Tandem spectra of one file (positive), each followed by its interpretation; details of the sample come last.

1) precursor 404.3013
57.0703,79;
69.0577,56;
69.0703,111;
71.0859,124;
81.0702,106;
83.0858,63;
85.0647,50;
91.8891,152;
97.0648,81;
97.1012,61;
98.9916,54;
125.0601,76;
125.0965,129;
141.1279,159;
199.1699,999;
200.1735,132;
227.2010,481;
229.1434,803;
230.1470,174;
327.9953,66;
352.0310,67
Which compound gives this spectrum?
C21H42NO6+; most likely C21H38O6 as [M+NH4]+. No structure assigned. Class: Fatty Acyls. Elutes at 6.0 min.
Structure candidates for C21H38O6 [M+NH4]+, most likely first: CCCCCCCCC(=O)OCC(C)OC(=O)CCCCCCCC(=O)O (in silico): 0.07 | CCCCCCCCC(=O)OCCCOC(=O)CCCCCCCC(=O)O (in silico): 0.05 | CCCCCCCCC(=O)OC(C)COC(=O)CCCCCCCC(=O)O (in silico): 0.03 | something else: 0.85
Peak formulas, by exact mass: 229.1434 C12H21O4+ | 227.2010 C14H27O2+ | 199.1699 C12H23O2+ | 141.1279 C9H17O+ | 125.0965 C8H13O+ | 125.0601 C7H9O2+ | 97.1012 C7H13+ | 97.0648 C6H9O+ | 85.0647 C5H9O+ | 83.0858 C6H11+ | 81.0702 C6H9+ | 71.0859 C5H11+ | 69.0703 C5H9+ | 57.0703 C4H9+

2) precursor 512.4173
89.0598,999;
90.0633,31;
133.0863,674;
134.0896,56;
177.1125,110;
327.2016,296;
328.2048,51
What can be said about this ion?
C26H58NO8+; most likely C26H54O8 as [M+NH4]+. No structure assigned. Class: Organooxygen compounds. Elutes at 5.8 min.
Structure candidates for C26H54O8 [M+NH4]+, most likely first: Dodecylheptaglycol, CCCCCCCCCCCCOCCOCCOCCOCCOCCOCCOCCO: 0.30 | CCCCCCCCCCC(C)OCCOCCOCCOCCOCCOCCOCCO (in silico): 0.05 | something else: 0.65
Peak formulas, by exact mass: 327.2016 C14H31O8+ | 177.1125 C8H17O4+ | 133.0863 C6H13O3+ | 89.0598 C4H9O2+

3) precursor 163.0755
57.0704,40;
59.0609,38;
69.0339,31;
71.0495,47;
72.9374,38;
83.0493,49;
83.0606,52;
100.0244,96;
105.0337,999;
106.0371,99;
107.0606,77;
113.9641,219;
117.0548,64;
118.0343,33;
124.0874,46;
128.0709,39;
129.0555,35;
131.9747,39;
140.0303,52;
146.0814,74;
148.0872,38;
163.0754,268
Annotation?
The ion is C10H11O2+. May be an in-source fragment. Elutes at 5.6 min.
Peak formulas, by exact mass: 163.0754 precursor | 105.0337 C7H5O+ (C3H6O lost) | 83.0493 C5H7O+ (C5H4O lost) | 71.0495 C4H7O+ (C6H4O lost)

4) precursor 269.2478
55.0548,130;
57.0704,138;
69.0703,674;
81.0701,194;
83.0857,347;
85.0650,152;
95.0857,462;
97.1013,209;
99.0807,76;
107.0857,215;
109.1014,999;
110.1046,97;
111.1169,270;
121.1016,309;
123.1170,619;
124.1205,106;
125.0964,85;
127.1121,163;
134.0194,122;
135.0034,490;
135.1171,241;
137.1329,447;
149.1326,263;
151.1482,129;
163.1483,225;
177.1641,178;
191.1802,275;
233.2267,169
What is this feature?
C17H33O2+; most likely C17H32O2 as [M+H]+. No structure assigned. Elutes at 5.6 min.
Structure candidates for C17H32O2 [M+H]+, most likely first: CC(O)CC1C(C)(O)CCC2C(C)(C)CCCC21C: 0.16 | something else: 0.84
Peak formulas, by exact mass: 233.2267 C17H29+ (2 H2O lost) | 191.1802 C14H23+ (C3H10O2 lost) | 151.1482 C11H19+ | 137.1329 C10H17+ | 135.1171 C10H15+ | 127.1121 C8H15O+ | 125.0964 C8H13O+ | 123.1170 C9H15+ | 121.1016 C9H13+ | 111.1169 C8H15+ | 109.1014 C8H13+ | 107.0857 C8H11+ | 99.0807 C6H11O+ | 97.1013 C7H13+ | 95.0857 C7H11+ | 85.0650 C5H9O+ | 83.0857 C6H11+ | 81.0701 C6H9+ | 69.0703 C5H9+ | 57.0704 C4H9+ | 55.0548 C4H7+

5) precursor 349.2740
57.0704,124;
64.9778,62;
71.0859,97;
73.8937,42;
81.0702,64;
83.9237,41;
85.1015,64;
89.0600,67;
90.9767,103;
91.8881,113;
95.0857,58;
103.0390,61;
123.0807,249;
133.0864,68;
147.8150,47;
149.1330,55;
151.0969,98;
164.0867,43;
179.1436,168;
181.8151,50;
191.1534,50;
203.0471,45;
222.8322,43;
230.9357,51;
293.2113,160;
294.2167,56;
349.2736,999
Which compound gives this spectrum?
The ion is C22H37O3+. Elutes at 5.9 min.
Structure candidates for C22H36O3 [M+H]+, most likely first: CCCCCCCCCCCCCCCC1=CC(=O)C=C(OC)C1=O: 0.15 | (4-hydroxyphenyl) hexadecanoate, CCCCCCCCCCCCCCCC(=O)Oc1ccc(O)cc1: 0.06 | something else: 0.79
Peak formulas, by exact mass: 349.2736 precursor | 293.2113 C18H29O3+ (C4H8 lost) | 179.1436 C12H19O+ | 149.1330 C11H17+ | 123.0807 C8H11O+ | 103.0390 C4H7O3+ | 95.0857 C7H11+ | 85.1015 C6H13+ | 81.0702 C6H9+ | 71.0859 C5H11+ | 57.0704 C4H9+

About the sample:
Sample origin: Homo sapiens
Instrument: Q Exactive
Study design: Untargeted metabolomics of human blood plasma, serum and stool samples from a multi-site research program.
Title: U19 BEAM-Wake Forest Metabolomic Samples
Keywords: Serum, Plasma, Fecal
Repository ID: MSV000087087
